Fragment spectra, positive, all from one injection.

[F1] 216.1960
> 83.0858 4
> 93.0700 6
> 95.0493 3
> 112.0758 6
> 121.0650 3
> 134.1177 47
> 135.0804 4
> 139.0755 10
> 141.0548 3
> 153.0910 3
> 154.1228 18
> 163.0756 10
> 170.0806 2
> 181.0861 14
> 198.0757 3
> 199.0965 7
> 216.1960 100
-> Ion C12H26NO2+, likely [M+H]+ of C12H25NO2; structure open. tR 1.9 min.
Annotated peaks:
- m/z 83.0858 C6H11+
- m/z 93.0700 C7H9+
- m/z 95.0493 C6H7O+
- m/z 112.0758 C6H10NO+
- m/z 134.1177 C6H16NO2+ (C6H10 lost)
- m/z 154.1228 C9H16NO+ (C3H10O lost)
- m/z 216.1960 C12H26NO2+ (precursor)

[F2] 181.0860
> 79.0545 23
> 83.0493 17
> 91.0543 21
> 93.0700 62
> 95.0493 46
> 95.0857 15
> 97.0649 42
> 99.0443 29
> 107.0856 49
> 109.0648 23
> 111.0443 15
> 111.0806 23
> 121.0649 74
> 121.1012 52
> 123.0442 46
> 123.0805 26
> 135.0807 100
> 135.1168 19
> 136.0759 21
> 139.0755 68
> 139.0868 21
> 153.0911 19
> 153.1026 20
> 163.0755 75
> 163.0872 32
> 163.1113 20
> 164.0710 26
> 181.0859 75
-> Ion formula C10H13O3+; adduct and structure open. tR 1.7 min.
Annotated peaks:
- m/z 79.0545 C6H7+
- m/z 83.0493 C5H7O+ (C5H6O2 lost)
- m/z 91.0543 C7H7+ (C3H6O3 lost)
- m/z 93.0700 C7H9+ (C3H4O3 lost)
- m/z 95.0493 C6H7O+ (C4H6O2 lost)
- m/z 95.0857 C7H11+ (C3H2O3 lost)
- m/z 97.0649 C6H9O+ (C4H4O2 lost)
- m/z 99.0443 C5H7O2+ (C5H6O lost)
- m/z 107.0856 C8H11+ (C2H2O3 lost)
- m/z 109.0648 C7H9O+ (C3H4O2 lost)
- m/z 111.0443 C6H7O2+ (C4H6O lost)
- m/z 111.0806 C7H11O+ (C3H2O2 lost)
- m/z 121.0649 C8H9O+ (C2H4O2 lost)
- m/z 123.0442 C7H7O2+ (C3H6O lost)
- m/z 139.0755 C8H11O2+ (C2H2O lost)
- m/z 153.0911 C9H13O2+ (CO lost)
- m/z 163.0755 C10H11O2+ (H2O lost)
- m/z 181.0859 C10H13O3+ (precursor)

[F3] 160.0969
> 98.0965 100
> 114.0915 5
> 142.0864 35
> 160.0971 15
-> Ion C7H14NO3+, likely [M+H]+ of C7H13NO3; structure open. tR 1.5 min.
Ranked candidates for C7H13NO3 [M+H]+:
- 10% 7-amino-3-oxoheptanoic acid, NCCCCC(=O)CC(=O)O
- 90% something else
Annotated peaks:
- m/z 98.0965 C6H12N+ (CH2O3 lost)
- m/z 114.0915 C6H12NO+ (CH2O2 lost)
- m/z 142.0864 C7H12NO2+ (H2O lost)
- m/z 160.0971 C7H14NO3+ (precursor)

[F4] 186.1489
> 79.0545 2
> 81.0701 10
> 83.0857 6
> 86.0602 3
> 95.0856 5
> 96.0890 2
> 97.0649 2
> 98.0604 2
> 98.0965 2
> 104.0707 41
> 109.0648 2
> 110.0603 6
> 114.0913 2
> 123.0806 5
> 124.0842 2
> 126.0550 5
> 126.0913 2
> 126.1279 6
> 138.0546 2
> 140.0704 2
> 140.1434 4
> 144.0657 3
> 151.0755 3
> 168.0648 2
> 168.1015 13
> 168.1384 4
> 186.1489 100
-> Ion C10H20NO2+, likely [M+H]+ of C10H19NO2; structure open. tR 1.5 min.
Annotated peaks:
- m/z 79.0545 C6H7+
- m/z 81.0701 C6H9+
- m/z 83.0857 C6H11+
- m/z 86.0602 C4H8NO+
- m/z 95.0856 C7H11+ (C3H9NO2 lost)
- m/z 97.0649 C6H9O+ (C4H11NO lost)
- m/z 98.0604 C5H8NO+ (C5H12O lost)
- m/z 98.0965 C6H12N+ (C4H8O2 lost)
- m/z 104.0707 C4H10NO2+ (C6H10 lost)
- m/z 109.0648 C7H9O+ (C3H11NO lost)
- m/z 114.0913 C6H12NO+ (C4H8O lost)
- m/z 126.0913 C7H12NO+ (C3H8O lost)
- m/z 126.1279 C8H16N+ (C2H4O2 lost)
- m/z 140.1434 C9H18N+ (CH2O2 lost)
- m/z 168.1384 C10H18NO+ (H2O lost)
- m/z 186.1489 C10H20NO2+ (precursor)

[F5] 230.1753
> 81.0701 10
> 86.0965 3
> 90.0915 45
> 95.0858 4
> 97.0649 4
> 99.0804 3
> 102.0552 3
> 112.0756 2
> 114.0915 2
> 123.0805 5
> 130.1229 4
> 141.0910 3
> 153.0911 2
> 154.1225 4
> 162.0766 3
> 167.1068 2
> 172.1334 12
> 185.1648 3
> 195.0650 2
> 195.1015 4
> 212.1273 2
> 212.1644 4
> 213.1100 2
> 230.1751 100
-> Ion C12H24NO3+, likely [M+H]+ of C12H23NO3; structure open. tR 1.3 min.
Annotated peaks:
- m/z 81.0701 C6H9+
- m/z 86.0965 C5H12N+
- m/z 90.0915 C4H12NO+
- m/z 95.0858 C7H11+
- m/z 97.0649 C6H9O+
- m/z 99.0804 C6H11O+
- m/z 102.0552 C4H8NO2+
- m/z 112.0756 C6H10NO+
- m/z 114.0915 C6H12NO+
- m/z 130.1229 C7H16NO+
- m/z 141.0910 C8H13O2+ (C4H11NO lost)
- m/z 153.0911 C9H13O2+ (C3H11NO lost)
- m/z 154.1225 C9H16NO+ (C3H8O2 lost)
- m/z 167.1068 C10H15O2+ (C2H9NO lost)
- m/z 172.1334 C9H18NO2+ (C3H6O lost)
- m/z 212.1644 C12H22NO2+ (H2O lost)
- m/z 230.1751 C12H24NO3+ (precursor)

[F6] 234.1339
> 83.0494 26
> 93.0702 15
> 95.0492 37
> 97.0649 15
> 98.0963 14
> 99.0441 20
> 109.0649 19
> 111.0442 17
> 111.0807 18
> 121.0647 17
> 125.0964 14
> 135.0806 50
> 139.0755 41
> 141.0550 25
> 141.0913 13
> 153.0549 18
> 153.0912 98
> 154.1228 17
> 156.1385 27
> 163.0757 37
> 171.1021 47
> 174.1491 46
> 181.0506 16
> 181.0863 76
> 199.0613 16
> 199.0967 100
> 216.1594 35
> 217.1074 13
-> Ion formula C10H20NO5+; adduct and structure open. tR 1.7 min.
Annotated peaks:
- m/z 83.0494 C5H7O+
- m/z 93.0702 C7H9+
- m/z 95.0492 C6H7O+
- m/z 97.0649 C6H9O+
- m/z 99.0441 C5H7O2+
- m/z 109.0649 C7H9O+
- m/z 111.0442 C6H7O2+
- m/z 111.0807 C7H11O+
- m/z 121.0647 C8H9O+
- m/z 125.0964 C8H13O+
- m/z 139.0755 C8H11O2+ (C2H9NO3 lost)
- m/z 141.0550 C7H9O3+ (C3H11NO2 lost)
- m/z 141.0913 C8H13O2+ (C2H7NO3 lost)
- m/z 153.0549 C8H9O3+ (C2H11NO2 lost)
- m/z 153.0912 C9H13O2+ (CH7NO3 lost)
- m/z 154.1228 C9H16NO+ (CH4O4 lost)
- m/z 156.1385 C9H18NO+ (CH2O4 lost)
- m/z 163.0757 C10H11O2+ (H9NO3 lost)
- m/z 171.1021 C9H15O3+ (CH5NO2 lost)
- m/z 181.0863 C10H13O3+ (2 H2O + NH3 lost)
- m/z 199.0967 C10H15O4+ (H2O + NH3 lost)
- m/z 217.1074 C10H17O5+ (NH3 lost)

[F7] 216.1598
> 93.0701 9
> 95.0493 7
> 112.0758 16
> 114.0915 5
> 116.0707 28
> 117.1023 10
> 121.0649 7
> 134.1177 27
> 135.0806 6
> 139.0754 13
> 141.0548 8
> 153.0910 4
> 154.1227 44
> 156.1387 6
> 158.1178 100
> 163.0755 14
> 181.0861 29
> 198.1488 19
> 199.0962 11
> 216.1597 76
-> Ion formula C11H22NO3+; adduct and structure open. tR 1.6 min.
Annotated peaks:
- m/z 93.0701 C7H9+
- m/z 95.0493 C6H7O+
- m/z 112.0758 C6H10NO+
- m/z 114.0915 C6H12NO+
- m/z 116.0707 C5H10NO2+
- m/z 121.0649 C8H9O+ (C3H13NO2 lost)
- m/z 134.1177 C6H16NO2+ (C5H6O lost)
- m/z 139.0754 C8H11O2+ (C3H11NO lost)
- m/z 153.0910 C9H13O2+ (C2H9NO lost)
- m/z 154.1227 C9H16NO+ (C2H6O2 lost)
- m/z 156.1387 C9H18NO+ (C2H4O2 lost)
- m/z 158.1178 C8H16NO2+ (C3H6O lost)
- m/z 198.1488 C11H20NO2+ (H2O lost)
- m/z 216.1597 C11H22NO3+ (precursor)

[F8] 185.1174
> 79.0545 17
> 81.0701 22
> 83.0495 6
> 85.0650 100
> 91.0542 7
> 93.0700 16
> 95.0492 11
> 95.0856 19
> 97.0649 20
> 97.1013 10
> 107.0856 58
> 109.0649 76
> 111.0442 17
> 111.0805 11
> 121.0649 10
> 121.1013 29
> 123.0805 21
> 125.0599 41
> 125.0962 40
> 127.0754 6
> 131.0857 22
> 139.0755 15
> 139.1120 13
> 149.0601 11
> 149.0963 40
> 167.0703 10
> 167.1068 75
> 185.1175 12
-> Ion formula C10H17O3+; adduct and structure open. tR 1.7 min.
Annotated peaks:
- m/z 79.0545 C6H7+
- m/z 81.0701 C6H9+
- m/z 83.0495 C5H7O+
- m/z 85.0650 C5H9O+
- m/z 91.0542 C7H7+ (C3H10O3 lost)
- m/z 93.0700 C7H9+ (C3H8O3 lost)
- m/z 95.0492 C6H7O+ (C4H10O2 lost)
- m/z 95.0856 C7H11+ (C3H6O3 lost)
- m/z 97.0649 C6H9O+ (C4H8O2 lost)
- m/z 97.1013 C7H13+ (C3H4O3 lost)
- m/z 107.0856 C8H11+ (C2H6O3 lost)
- m/z 109.0649 C7H9O+ (C3H8O2 lost)
- m/z 111.0442 C6H7O2+ (C4H10O lost)
- m/z 111.0805 C7H11O+ (C3H6O2 lost)
- m/z 121.0649 C8H9O+ (C2H8O2 lost)
- m/z 125.0599 C7H9O2+ (C3H8O lost)
- m/z 125.0962 C8H13O+ (C2H4O2 lost)
- m/z 127.0754 C7H11O2+ (C3H6O lost)
- m/z 131.0857 C10H11+ (3 H2O lost)
- m/z 139.0755 C8H11O2+ (C2H6O lost)
- m/z 139.1120 C9H15O+ (CH2O2 lost)
- m/z 167.1068 C10H15O2+ (H2O lost)
- m/z 185.1175 C10H17O3+ (precursor)

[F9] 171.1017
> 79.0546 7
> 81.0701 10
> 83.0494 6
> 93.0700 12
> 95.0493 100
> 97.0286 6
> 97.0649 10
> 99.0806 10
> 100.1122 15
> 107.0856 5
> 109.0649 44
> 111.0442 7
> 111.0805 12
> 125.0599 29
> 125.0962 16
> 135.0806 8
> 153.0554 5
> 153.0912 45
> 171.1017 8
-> Ion formula C9H15O3+; adduct and structure open. tR 1.2 min.
Ranked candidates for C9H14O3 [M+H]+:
- 11% nonane-2,5,8-trione, CC(=O)CCC(=O)CCC(C)=O
- 89% something else
Annotated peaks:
- m/z 79.0546 C6H7+ (C3H8O3 lost)
- m/z 81.0701 C6H9+ (C3H6O3 lost)
- m/z 83.0494 C5H7O+ (C4H8O2 lost)
- m/z 93.0700 C7H9+ (C2H6O3 lost)
- m/z 95.0493 C6H7O+ (C3H8O2 lost)
- m/z 97.0286 C5H5O2+ (C4H10O lost)
- m/z 97.0649 C6H9O+ (C3H6O2 lost)
- m/z 99.0806 C6H11O+ (C3H4O2 lost)
- m/z 107.0856 C8H11+ (CH2O2 + H2O lost)
- m/z 109.0649 C7H9O+ (C2H6O2 lost)
- m/z 111.0442 C6H7O2+ (C3H8O lost)
- m/z 111.0805 C7H11O+ (C2H4O2 lost)
- m/z 125.0599 C7H9O2+ (C2H6O lost)
- m/z 125.0962 C8H13O+ (CH2O2 lost)
- m/z 153.0912 C9H13O2+ (H2O lost)
- m/z 171.1017 C9H15O3+ (precursor)

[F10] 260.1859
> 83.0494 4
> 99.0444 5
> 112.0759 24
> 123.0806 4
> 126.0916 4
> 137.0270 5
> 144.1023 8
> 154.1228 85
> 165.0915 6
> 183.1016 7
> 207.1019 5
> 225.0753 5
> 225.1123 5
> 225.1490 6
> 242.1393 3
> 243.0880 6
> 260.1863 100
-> Ion formula C13H26NO4+; adduct and structure open. tR 1.3 min.
Annotated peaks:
- m/z 83.0494 C5H7O+
- m/z 99.0444 C5H7O2+
- m/z 112.0759 C6H10NO+
- m/z 126.0916 C7H12NO+
- m/z 144.1023 C7H14NO2+
- m/z 154.1228 C9H16NO+
- m/z 165.0915 C10H13O2+ (C3H13NO2 lost)
- m/z 183.1016 C10H15O3+ (C3H11NO lost)
- m/z 225.1490 C13H21O3+ (H2O + NH3 lost)
- m/z 260.1863 C13H26NO4+ (precursor)

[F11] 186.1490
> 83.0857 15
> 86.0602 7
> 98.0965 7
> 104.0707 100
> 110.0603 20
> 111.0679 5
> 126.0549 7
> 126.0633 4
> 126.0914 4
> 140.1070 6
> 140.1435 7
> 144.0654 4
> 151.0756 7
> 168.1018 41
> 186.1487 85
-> Ion C10H20NO2+, likely [M+H]+ of C10H19NO2; structure open. tR 1.9 min.
Annotated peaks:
- m/z 83.0857 C6H11+
- m/z 86.0602 C4H8NO+
- m/z 98.0965 C6H12N+ (C4H8O2 lost)
- m/z 104.0707 C4H10NO2+ (C6H10 lost)
- m/z 126.0914 C7H12NO+ (C3H8O lost)
- m/z 140.1070 C8H14NO+ (C2H6O lost)
- m/z 140.1435 C9H18N+ (CH2O2 lost)
- m/z 186.1487 C10H20NO2+ (precursor)

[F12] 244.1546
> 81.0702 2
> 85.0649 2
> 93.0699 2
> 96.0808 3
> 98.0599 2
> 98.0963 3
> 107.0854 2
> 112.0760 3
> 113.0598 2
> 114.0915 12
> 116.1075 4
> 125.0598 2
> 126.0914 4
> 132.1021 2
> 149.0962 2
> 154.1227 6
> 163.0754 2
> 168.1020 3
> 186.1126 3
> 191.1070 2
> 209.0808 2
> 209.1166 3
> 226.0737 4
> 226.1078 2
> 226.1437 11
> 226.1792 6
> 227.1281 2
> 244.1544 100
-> Ion formula C12H22NO4+; adduct and structure open. tR 1.3 min.
Annotated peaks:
- m/z 81.0702 C6H9+
- m/z 85.0649 C5H9O+
- m/z 93.0699 C7H9+
- m/z 96.0808 C6H10N+
- m/z 98.0599 C5H8NO+
- m/z 98.0963 C6H12N+
- m/z 107.0854 C8H11+
- m/z 112.0760 C6H10NO+
- m/z 113.0598 C6H9O2+
- m/z 114.0915 C6H12NO+
- m/z 116.1075 C6H14NO+
- m/z 125.0598 C7H9O2+
- m/z 126.0914 C7H12NO+
- m/z 132.1021 C6H14NO2+
- m/z 154.1227 C9H16NO+ (C3H6O3 lost)
- m/z 163.0754 C10H11O2+ (C2H11NO2 lost)
- m/z 168.1020 C9H14NO2+ (C3H8O2 lost)
- m/z 186.1126 C9H16NO3+ (C3H6O lost)
- m/z 191.1070 C12H15O2+ (2 H2O + NH3 lost)
- m/z 209.1166 C12H17O3+ (H2O + NH3 lost)
- m/z 226.1437 C12H20NO3+ (H2O lost)
- m/z 227.1281 C12H19O4+ (NH3 lost)
- m/z 244.1544 C12H22NO4+ (precursor)

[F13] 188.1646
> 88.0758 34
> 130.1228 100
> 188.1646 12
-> Ion formula C10H22NO2+; adduct and structure open. tR 1.4 min.
Annotated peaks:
- m/z 88.0758 C4H10NO+
- m/z 130.1228 C7H16NO+ (C3H6O lost)
- m/z 188.1646 C10H22NO2+ (precursor)

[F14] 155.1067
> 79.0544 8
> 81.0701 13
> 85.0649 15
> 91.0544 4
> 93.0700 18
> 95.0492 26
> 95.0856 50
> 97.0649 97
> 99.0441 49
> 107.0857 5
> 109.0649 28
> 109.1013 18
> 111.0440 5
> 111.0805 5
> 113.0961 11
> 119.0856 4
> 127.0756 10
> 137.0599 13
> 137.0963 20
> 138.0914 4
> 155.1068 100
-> Ion formula C9H15O2+; adduct and structure open. tR 1.9 min.
Annotated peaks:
- m/z 79.0544 C6H7+ (C3H8O2 lost)
- m/z 81.0701 C6H9+ (C3H6O2 lost)
- m/z 85.0649 C5H9O+ (C4H6O lost)
- m/z 91.0544 C7H7+ (C2H8O2 lost)
- m/z 93.0700 C7H9+ (C2H6O2 lost)
- m/z 95.0492 C6H7O+ (C3H8O lost)
- m/z 95.0856 C7H11+ (C2H4O2 lost)
- m/z 97.0649 C6H9O+ (C3H6O lost)
- m/z 99.0441 C5H7O2+ (C4H8 lost)
- m/z 107.0857 C8H11+ (CH4O2 lost)
- m/z 109.0649 C7H9O+ (C2H6O lost)
- m/z 109.1013 C8H13+ (CH2O2 lost)
- m/z 111.0440 C6H7O2+ (C3H8 lost)
- m/z 111.0805 C7H11O+ (C2H4O lost)
- m/z 113.0961 C7H13O+ (C2H2O lost)
- m/z 119.0856 C9H11+ (2 H2O lost)
- m/z 127.0756 C7H11O2+ (C2H4 lost)
- m/z 137.0963 C9H13O+ (H2O lost)
- m/z 155.1068 C9H15O2+ (precursor)

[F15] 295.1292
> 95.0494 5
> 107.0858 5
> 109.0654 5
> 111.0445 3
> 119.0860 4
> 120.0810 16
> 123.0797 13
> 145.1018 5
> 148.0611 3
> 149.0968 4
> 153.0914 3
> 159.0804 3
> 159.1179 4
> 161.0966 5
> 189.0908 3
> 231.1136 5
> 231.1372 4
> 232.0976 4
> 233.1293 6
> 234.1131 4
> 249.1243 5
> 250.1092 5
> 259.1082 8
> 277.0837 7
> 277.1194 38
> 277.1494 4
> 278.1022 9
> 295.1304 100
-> Ion formula C14H19N2O5+; adduct and structure open. tR 1.7 min.
Annotated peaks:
- m/z 95.0494 C6H7O+
- m/z 107.0858 C8H11+
- m/z 109.0654 C7H9O+
- m/z 111.0445 C6H7O2+
- m/z 119.0860 C9H11+
- m/z 120.0810 C8H10N+
- m/z 145.1018 C11H13+
- m/z 148.0611 C5H10NO4+
- m/z 153.0914 C9H13O2+
- m/z 159.0804 C11H11O+
- m/z 159.1179 C12H15+
- m/z 161.0966 C11H13O+
- m/z 189.0908 C12H13O2+
- m/z 231.1136 C13H15N2O2+ (CH2O2 + H2O lost)
- m/z 232.0976 C13H14NO3+ (CH5NO2 lost)
- m/z 233.1293 C13H17N2O2+ (CH2O3 lost)
- m/z 234.1131 C13H16NO3+ (CH3NO2 lost)
- m/z 249.1243 C13H17N2O3+ (CH2O2 lost)
- m/z 259.1082 C14H15N2O3+ (2 H2O lost)
- m/z 277.1194 C14H17N2O4+ (H2O lost)
- m/z 278.1022 C14H16NO5+ (NH3 lost)
- m/z 295.1304 C14H19N2O5+ (precursor)

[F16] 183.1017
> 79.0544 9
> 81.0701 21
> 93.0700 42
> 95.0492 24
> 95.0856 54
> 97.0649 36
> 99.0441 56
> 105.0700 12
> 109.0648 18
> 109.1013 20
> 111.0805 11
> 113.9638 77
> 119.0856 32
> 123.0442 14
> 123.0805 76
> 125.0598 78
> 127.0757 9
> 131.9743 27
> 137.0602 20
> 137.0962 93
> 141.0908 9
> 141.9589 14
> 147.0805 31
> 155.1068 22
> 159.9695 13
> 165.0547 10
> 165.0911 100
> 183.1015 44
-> Ion C10H15O3+, likely [M+H]+ of C10H14O3; structure open. tR 1.2 min.
Annotated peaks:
- m/z 79.0544 C6H7+
- m/z 81.0701 C6H9+
- m/z 93.0700 C7H9+ (C3H6O3 lost)
- m/z 95.0492 C6H7O+ (C4H8O2 lost)
- m/z 95.0856 C7H11+ (C3H4O3 lost)
- m/z 97.0649 C6H9O+ (C4H6O2 lost)
- m/z 99.0441 C5H7O2+ (C5H8O lost)
- m/z 105.0700 C8H9+ (C2H6O3 lost)
- m/z 109.0648 C7H9O+ (C3H6O2 lost)
- m/z 109.1013 C8H13+ (C2H2O3 lost)
- m/z 111.0805 C7H11O+ (C3H4O2 lost)
- m/z 119.0856 C9H11+ (CH2O2 + H2O lost)
- m/z 123.0442 C7H7O2+ (C3H8O lost)
- m/z 125.0598 C7H9O2+ (C3H6O lost)
- m/z 127.0757 C7H11O2+ (C3H4O lost)
- m/z 137.0602 C8H9O2+ (C2H6O lost)
- m/z 137.0962 C9H13O+ (CH2O2 lost)
- m/z 141.0908 C8H13O2+ (C2H2O lost)
- m/z 147.0805 C10H11O+ (2 H2O lost)
- m/z 155.1068 C9H15O2+ (CO lost)
- m/z 165.0911 C10H13O2+ (H2O lost)
- m/z 183.1015 C10H15O3+ (precursor)

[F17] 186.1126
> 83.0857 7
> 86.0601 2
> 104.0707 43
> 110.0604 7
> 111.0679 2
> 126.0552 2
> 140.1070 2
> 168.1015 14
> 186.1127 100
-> Ion formula C9H16NO3+; adduct and structure open. tR 1.7 min.
Annotated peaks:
- m/z 83.0857 C6H11+
- m/z 86.0601 C4H8NO+
- m/z 104.0707 C4H10NO2+ (C5H6O lost)
- m/z 110.0604 C6H8NO+ (C3H8O2 lost)
- m/z 126.0552 C6H8NO2+ (C3H8O lost)
- m/z 140.1070 C8H14NO+ (CH2O2 lost)
- m/z 168.1015 C9H14NO2+ (H2O lost)
- m/z 186.1127 C9H16NO3+ (precursor)

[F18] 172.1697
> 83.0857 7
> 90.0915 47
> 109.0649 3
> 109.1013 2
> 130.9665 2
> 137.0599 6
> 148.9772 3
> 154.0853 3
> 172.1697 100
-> Ion C10H22NO+, likely [M+H]+ of C10H21NO; structure open. tR 1.7 min.
Annotated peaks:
- m/z 83.0857 C6H11+ (C4H11NO lost)
- m/z 90.0915 C4H12NO+ (C6H10 lost)
- m/z 109.1013 C8H13+ (C2H9NO lost)
- m/z 172.1697 C10H22NO+ (precursor)

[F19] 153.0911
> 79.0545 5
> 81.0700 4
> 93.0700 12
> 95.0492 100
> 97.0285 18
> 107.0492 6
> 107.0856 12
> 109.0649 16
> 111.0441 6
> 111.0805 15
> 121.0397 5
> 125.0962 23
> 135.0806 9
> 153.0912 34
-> Ion formula C9H13O2+; adduct and structure open. tR 1.2 min.
Annotated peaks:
- m/z 79.0545 C6H7+ (C3H6O2 lost)
- m/z 81.0700 C6H9+ (C3H4O2 lost)
- m/z 93.0700 C7H9+ (C2H4O2 lost)
- m/z 95.0492 C6H7O+ (C3H6O lost)
- m/z 97.0285 C5H5O2+ (C4H8 lost)
- m/z 107.0492 C7H7O+ (C2H6O lost)
- m/z 107.0856 C8H11+ (CH2O2 lost)
- m/z 109.0649 C7H9O+ (C2H4O lost)
- m/z 111.0441 C6H7O2+ (C3H6 lost)
- m/z 111.0805 C7H11O+ (C2H2O lost)
- m/z 125.0962 C8H13O+ (CO lost)
- m/z 153.0912 C9H13O2+ (precursor)

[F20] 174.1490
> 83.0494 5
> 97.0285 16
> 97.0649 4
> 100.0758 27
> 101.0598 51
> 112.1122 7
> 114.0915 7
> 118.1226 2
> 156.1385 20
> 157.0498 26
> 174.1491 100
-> Ion formula C9H20NO2+; adduct and structure open. tR 2.0 min.
Annotated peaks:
- m/z 83.0494 C5H7O+ (C4H13NO lost)
- m/z 97.0649 C6H9O+ (C3H11NO lost)
- m/z 100.0758 C5H10NO+ (C4H10O lost)
- m/z 101.0598 C5H9O2+ (C4H11N lost)
- m/z 112.1122 C7H14N+ (C2H6O2 lost)
- m/z 114.0915 C6H12NO+ (C3H8O lost)
- m/z 118.1226 C6H16NO+ (C3H4O lost)
- m/z 156.1385 C9H18NO+ (H2O lost)
- m/z 174.1491 C9H20NO2+ (precursor)

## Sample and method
Source given for the study: environmental samples
Acquired on: Q Exactive
Study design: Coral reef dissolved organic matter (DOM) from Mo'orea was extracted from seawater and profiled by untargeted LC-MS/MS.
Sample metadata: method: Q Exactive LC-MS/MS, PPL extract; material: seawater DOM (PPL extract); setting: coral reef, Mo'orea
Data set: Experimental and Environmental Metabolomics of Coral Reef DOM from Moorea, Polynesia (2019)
